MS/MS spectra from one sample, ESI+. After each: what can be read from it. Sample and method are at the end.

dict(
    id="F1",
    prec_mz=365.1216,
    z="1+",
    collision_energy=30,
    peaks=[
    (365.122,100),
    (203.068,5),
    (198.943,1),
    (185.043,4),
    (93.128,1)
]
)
Ion formula C16H22NaO8+; adduct and structure open. (p = 0.97). It comes off at 265 s.
Peak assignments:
- m/z 185.043 C6H10NaO5+ (loss of C10H12O3)
- m/z 203.068 C10H12NaO3+ (loss of C6H10O5)
- m/z 365.122 precursor
Structure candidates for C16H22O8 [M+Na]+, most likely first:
- COC(=O)CCc1ccc(OC2OC(CO)C(O)C(O)C2O)cc1: 0.09
- CCC(=O)c1ccc(OC2OC(CO)C(O)C(O)C2O)cc1OC: 0.04
- none of these: 0.87

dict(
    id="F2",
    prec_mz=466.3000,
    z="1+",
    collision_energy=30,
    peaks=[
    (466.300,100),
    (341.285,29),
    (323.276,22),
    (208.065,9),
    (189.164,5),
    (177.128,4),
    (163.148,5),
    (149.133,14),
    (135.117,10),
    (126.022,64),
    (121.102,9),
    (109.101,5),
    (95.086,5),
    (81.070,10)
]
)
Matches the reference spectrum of Taurolithocholic acid. Formula C26H45NO5S, ion [M+H-H2O]+, structure CC(CCC(=O)NCCS(=O)(=O)O)C1CCC2C3CCC4CC(O)CCC4(C)C3CCC12C. Class: Lipids and lipid-like molecules / Steroids and steroid derivatives. It comes off at 269 s.
Peak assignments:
- m/z 81.070 C6H9+
- m/z 95.086 C7H11+
- m/z 109.101 C8H13+
- m/z 121.102 C9H13+
- m/z 126.022 C2H8NO3S+
- m/z 135.117 C10H15+
- m/z 149.133 C11H17+
- m/z 163.148 C12H19+
- m/z 177.128 C12H17O+
- m/z 189.164 C14H21+
- m/z 208.065 C7H14NO4S+ from *C(C)CCC(=O)NCCS(=O)(=O)O
- m/z 341.285 C24H37O+ (loss of C2H7NO3S)
- m/z 466.300 precursor

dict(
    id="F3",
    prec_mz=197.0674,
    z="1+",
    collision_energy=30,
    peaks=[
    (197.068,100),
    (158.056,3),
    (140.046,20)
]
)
Ion formula C7H9N4O3+; adduct and structure open. (p = 1.00). It comes off at 270 s.
Peak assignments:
- m/z 140.046 C5H6N3O2+ (loss of C2H3NO)
- m/z 158.056 C5H8N3O3+ (loss of C2HN)
- m/z 197.068 precursor
Structure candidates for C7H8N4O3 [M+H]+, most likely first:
- 1,7-dimethyluric acid, Cn1c(=O)[nH]c2[nH]c(=O)n(C)c2c1=O: 0.10
- 1,9-dimethyluric acid, Cn1c(=O)[nH]c2c([nH]c(=O)n2C)c1=O: 0.04
- none of these: 0.86

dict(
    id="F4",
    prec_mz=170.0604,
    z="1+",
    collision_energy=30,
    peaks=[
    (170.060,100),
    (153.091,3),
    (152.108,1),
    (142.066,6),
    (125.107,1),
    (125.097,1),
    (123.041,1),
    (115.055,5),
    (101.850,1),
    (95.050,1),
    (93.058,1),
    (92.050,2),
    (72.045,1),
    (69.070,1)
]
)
Ion formula C11H8NO+; adduct and structure open. (p = 1.00). It comes off at 271 s.
Peak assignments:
- m/z 115.055 C9H7+ (loss of C2HNO)
- m/z 142.066 C10H8N+ (loss of CO)
- m/z 170.060 precursor
Structure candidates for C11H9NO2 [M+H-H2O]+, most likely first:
- Indoleacrylic acid, O=C(O)C=Cc1c[nH]c2ccccc12: 0.26
- 3-amino-2-naphthoic acid, Nc1cc2ccccc2cc1C(=O)O: 0.05
- none of these: 0.69

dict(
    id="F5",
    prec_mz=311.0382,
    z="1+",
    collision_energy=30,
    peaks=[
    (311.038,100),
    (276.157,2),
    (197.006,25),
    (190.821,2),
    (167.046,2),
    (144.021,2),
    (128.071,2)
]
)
Ion formula C11H12NaO9+; adduct and structure open. This ion alone may not settle the call. (p = 0.94). It comes off at 271 s.
Peak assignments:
- m/z 197.006 C6H6NaO6+ (loss of C5H6O3)
- m/z 311.038 precursor

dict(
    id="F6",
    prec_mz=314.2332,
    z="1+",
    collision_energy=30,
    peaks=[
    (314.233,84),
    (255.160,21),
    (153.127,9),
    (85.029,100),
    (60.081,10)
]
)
Lipid: CAR 10:1 (C17H31NO4, [M+H]+). It comes off at 272 s.
Peak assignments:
- m/z 60.081 C3H10N+
- m/z 85.029 C4H5O2+
- m/z 153.127 C10H17O+ (loss of C7H15NO3)
- m/z 255.160 C14H23O4+ (loss of C3H9N)
- m/z 314.233 precursor

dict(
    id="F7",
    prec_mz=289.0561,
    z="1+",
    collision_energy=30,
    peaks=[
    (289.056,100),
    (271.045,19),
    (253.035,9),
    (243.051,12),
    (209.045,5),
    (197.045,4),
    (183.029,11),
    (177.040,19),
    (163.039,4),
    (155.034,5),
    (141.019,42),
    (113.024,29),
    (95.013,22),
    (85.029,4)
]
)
Ion formula C11H13O9+; adduct and structure open. (p = 0.96). It comes off at 273 s.
Peak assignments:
- m/z 85.029 C4H5O2+
- m/z 95.013 C5H3O2+ (loss of C6H10O7)
- m/z 113.024 C5H5O3+ (loss of C6H8O6)
- m/z 141.019 C6H5O4+ (loss of C5H8O5)
- m/z 155.034 C7H7O4+ (loss of C4H6O5)
- m/z 163.039 C9H7O3+ (loss of C2H6O6)
- m/z 177.040 C6H9O6+ (loss of C5H4O3)
- m/z 183.029 C8H7O5+ (loss of C3H6O4)
- m/z 197.045 C9H9O5+ (loss of C2H4O4)
- m/z 209.045 C10H9O5+ (loss of CH4O4)
- m/z 243.051 C10H11O7+ (loss of CH2O2)
- m/z 253.035 C11H9O7+ (loss of 2 H2O)
- m/z 271.045 C11H11O8+ (loss of H2O)
- m/z 289.056 precursor

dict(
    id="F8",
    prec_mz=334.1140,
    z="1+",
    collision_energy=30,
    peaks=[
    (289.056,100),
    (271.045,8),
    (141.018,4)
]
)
Level 4: C13H20NO9+. It comes off at 274 s.
Peak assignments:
- m/z 141.018 C6H5O4+ (loss of C7H15NO5)
- m/z 271.045 C11H11O8+ (loss of C2H9NO)
- m/z 289.056 C11H13O9+ (loss of C2H7N)

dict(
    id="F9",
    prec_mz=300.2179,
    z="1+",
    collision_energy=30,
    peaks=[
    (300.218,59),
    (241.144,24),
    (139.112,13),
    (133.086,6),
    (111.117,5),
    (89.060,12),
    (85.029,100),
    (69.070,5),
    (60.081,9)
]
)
[M+H]+ of CAR 9:1, C16H29NO4 (rule-based lipid annotation). It comes off at 281 s.
Peak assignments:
- m/z 60.081 C3H10N+
- m/z 69.070 C5H9+
- m/z 85.029 C4H5O2+
- m/z 111.117 C8H15+ (loss of C8H15NO4)
- m/z 139.112 C9H15O+ (loss of C7H15NO3)
- m/z 241.144 C13H21O4+ (loss of C3H9N)
- m/z 300.218 precursor

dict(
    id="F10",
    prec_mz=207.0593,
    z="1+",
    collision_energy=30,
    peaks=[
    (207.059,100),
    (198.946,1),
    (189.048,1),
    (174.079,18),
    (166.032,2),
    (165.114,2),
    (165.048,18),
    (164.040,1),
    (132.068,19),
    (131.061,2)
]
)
Likely formula C10H10N2OS ([M+H]+, ion C10H11N2OS+). Class: Indoles and derivatives. (p = 0.99). It comes off at 283 s.
Peak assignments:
- m/z 131.061 C8H7N2+ (loss of C2H4OS)
- m/z 132.068 C8H8N2+•
- m/z 165.048 C8H9N2S+ (loss of C2H2O)
- m/z 166.032 C8H8NOS+ (loss of C2H3N)
- m/z 174.079 C10H10N2O+•
- m/z 189.048 C10H9N2S+ (loss of H2O)
- m/z 207.059 precursor

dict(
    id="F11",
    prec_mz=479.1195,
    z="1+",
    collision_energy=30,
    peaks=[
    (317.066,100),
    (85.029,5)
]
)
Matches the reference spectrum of Isorhamnetin-3-O-glucoside. Formula C22H22O12, ion [M+H]+, structure COc1cc(-c2oc3cc(O)cc(O)c3c(=O)c2OC2OC(CO)C(O)C(O)C2O)ccc1O. Could also be Rhamnetin 3-galactoside (COc1cc(O)c2c(=O)c(OC3OC(CO)C(O)C(O)C3O)c(-c3ccc(O)c(O)c3)oc2c1). (Flavonoids). It comes off at 283 s.
Peak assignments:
- m/z 85.029 C4H5O2+
- m/z 317.066 C16H13O7+ (loss of C6H10O5)

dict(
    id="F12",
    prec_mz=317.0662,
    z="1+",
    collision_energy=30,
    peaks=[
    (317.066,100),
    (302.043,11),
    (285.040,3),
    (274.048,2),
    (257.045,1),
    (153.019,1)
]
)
Ion formula C16H13O7+; adduct and structure open. Possibly formed in the source. (p = 1.00). It comes off at 283 s.
Peak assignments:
- m/z 153.019 C7H5O4+ (loss of C9H8O3)
- m/z 257.045 C14H9O5+ (loss of C2H4O2)
- m/z 274.048 C14H10O6+•
- m/z 285.040 C15H9O6+ (loss of CH4O)
- m/z 302.043 C15H10O7+•
- m/z 317.066 precursor

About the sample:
Organism: Homo sapiens
Instrument: Thermo Q Exactive Plus Orbitrap
Time: time point 6
Material: jejunum lumen supernatant
Method: HILIC, positive mode
Sample metadata: factor: Time point 6
Data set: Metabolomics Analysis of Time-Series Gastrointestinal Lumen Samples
